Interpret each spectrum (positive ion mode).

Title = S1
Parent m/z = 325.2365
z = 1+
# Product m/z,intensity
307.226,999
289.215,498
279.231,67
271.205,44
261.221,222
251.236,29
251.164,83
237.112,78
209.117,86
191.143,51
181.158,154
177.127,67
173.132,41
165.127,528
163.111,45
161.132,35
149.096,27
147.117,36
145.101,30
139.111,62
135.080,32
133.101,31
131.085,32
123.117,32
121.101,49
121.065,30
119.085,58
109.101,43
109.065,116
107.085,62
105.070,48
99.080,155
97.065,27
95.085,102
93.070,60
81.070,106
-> Level 3: related to FA 18:2;O, with +CO (+27.9949 Da). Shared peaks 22, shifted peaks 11. So [M+H]+ of C19H32O4. Treat the relationship as a lead only. It comes off at 297 s.
Annotated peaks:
307.226 C19H31O3+ loss of H2O
289.215 C19H29O2+ loss of 2 H2O
279.231 C18H31O2+ loss of CH2O2
271.205 C19H27O+ loss of 3 H2O
261.221 C18H29O+ loss of CH2O2 + H2O
251.236 C17H31O+ loss of C2H2O3
251.164 C15H23O3+ loss of C4H10O
191.143 C13H19O+
181.158 C12H21O+
177.127 C12H17O+
173.132 C13H17+
165.127 C11H17O+
163.111 C11H15O+
161.132 C12H17+
149.096 C10H13O+
147.117 C11H15+
145.101 C11H13+
139.111 C9H15O+
135.080 C9H11O+
133.101 C10H13+
131.085 C10H11+
123.117 C9H15+
121.101 C9H13+
121.065 C8H9O+
119.085 C9H11+
109.101 C8H13+
109.065 C7H9O+
107.085 C8H11+
105.070 C8H9+
99.080 C6H11O+
95.085 C7H11+
93.070 C7H9+
81.070 C6H9+

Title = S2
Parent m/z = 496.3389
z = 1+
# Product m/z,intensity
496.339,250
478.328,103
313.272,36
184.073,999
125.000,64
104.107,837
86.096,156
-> Fragments are those of a lysophosphatidylcholine. Mass fits LPC 16:0, C24H50NO7P, as [M+H]+. It comes off at 302 s.
Annotated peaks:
496.339 C24H51NO7P+ precursor
478.328 C24H49NO6P+ loss of H2O
184.073 C5H15NO4P+
125.000 C2H6O4P+
104.107 C5H14NO+
86.096 C5H12N+

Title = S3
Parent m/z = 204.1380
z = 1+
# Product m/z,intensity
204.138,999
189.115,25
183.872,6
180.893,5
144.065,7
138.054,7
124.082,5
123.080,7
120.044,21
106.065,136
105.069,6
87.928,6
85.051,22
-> The ion is C13H18NO+. Estimated probability 0.96. It comes off at 304 s.
Annotated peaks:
204.138 C13H18NO+ precursor
189.115 C12H15NO+•
123.080 C8H11O+ loss of C5H7N
120.044 C7H6NO+ loss of C6H12
106.065 C7H8N+ loss of C6H10O
105.069 C8H9+ loss of C5H9NO

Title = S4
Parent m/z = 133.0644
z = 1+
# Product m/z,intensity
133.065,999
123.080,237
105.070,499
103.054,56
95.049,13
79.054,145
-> The ion is C9H9O+. Likely class: Benzene and substituted derivatives. Estimated probability 1.00. It comes off at 307 s.
Annotated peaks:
133.065 C9H9O+ precursor
105.070 C8H9+ loss of CO
103.054 C8H7+ loss of CH2O
79.054 C6H7+ loss of C3H2O

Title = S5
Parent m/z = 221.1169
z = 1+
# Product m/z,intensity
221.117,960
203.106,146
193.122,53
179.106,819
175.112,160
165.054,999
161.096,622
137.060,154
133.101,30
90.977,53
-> The ion is C13H17O3+. Estimated probability 1.00. It comes off at 310 s.
Annotated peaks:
221.117 C13H17O3+ precursor
203.106 C13H15O2+ loss of H2O
193.122 C12H17O2+ loss of CO
179.106 C11H15O2+ loss of C2H2O
175.112 C12H15O+ loss of CH2O2
165.054 C9H9O3+ loss of C4H8
161.096 C11H13O+ loss of C2H4O2
137.060 C8H9O2+ loss of C5H8O

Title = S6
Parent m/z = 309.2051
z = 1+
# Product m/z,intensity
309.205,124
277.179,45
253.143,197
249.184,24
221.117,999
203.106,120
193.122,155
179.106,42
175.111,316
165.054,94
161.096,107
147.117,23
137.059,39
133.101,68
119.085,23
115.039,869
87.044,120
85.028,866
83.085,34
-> The ion is C18H29O4+. Estimated probability 0.97. It comes off at 308 s.
Annotated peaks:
309.205 C18H29O4+ precursor
277.179 C17H25O3+ loss of CH4O
253.143 C14H21O4+ loss of C4H8
221.117 C13H17O3+ loss of C5H12O
193.122 C12H17O2+
179.106 C11H15O2+
175.111 C12H15O+
165.054 C9H9O3+
161.096 C11H13O+
133.101 C10H13+
115.039 C5H7O3+
87.044 C4H7O2+
85.028 C4H5O2+

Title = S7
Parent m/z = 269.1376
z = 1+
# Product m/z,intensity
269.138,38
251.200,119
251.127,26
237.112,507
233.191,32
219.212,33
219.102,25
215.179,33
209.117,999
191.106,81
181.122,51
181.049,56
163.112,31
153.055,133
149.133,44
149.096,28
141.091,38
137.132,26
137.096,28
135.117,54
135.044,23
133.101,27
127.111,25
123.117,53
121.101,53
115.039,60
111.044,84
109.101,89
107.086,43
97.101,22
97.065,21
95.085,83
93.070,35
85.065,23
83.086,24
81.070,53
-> The ion is C14H21O5+. Estimated probability 0.98. It comes off at 294 s.
Annotated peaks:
269.138 C14H21O5+ precursor
237.112 C13H17O4+ loss of CH4O
209.117 C12H17O3+ loss of C2H4O2
191.106 C12H15O2+ loss of C2H6O3
181.122 C11H17O2+ loss of C3H4O3
181.049 C9H9O4+ loss of C5H12O
153.055 C8H9O3+
149.133 C11H17+
135.117 C10H15+
123.117 C9H15+
121.101 C9H13+
115.039 C5H7O3+
111.044 C6H7O2+
109.101 C8H13+
107.086 C8H11+
95.085 C7H11+
81.070 C6H9+

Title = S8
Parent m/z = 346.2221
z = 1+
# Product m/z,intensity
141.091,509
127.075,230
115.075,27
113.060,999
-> Tentative composition C17H32NO6+. Estimated probability 0.90. It comes off at 305 s.
Annotated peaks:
141.091 C8H13O2+
127.075 C7H11O2+
113.060 C6H9O2+

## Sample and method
Species: Homo sapiens
Mass spectrometer: Q Exactive
Material: tooth powder
Extract: methanol-water (1:1)
Method: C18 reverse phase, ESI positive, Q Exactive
Clinical group: no disease reported
Data set: phase2 1000 teeth
Keywords: Teeth, Stains
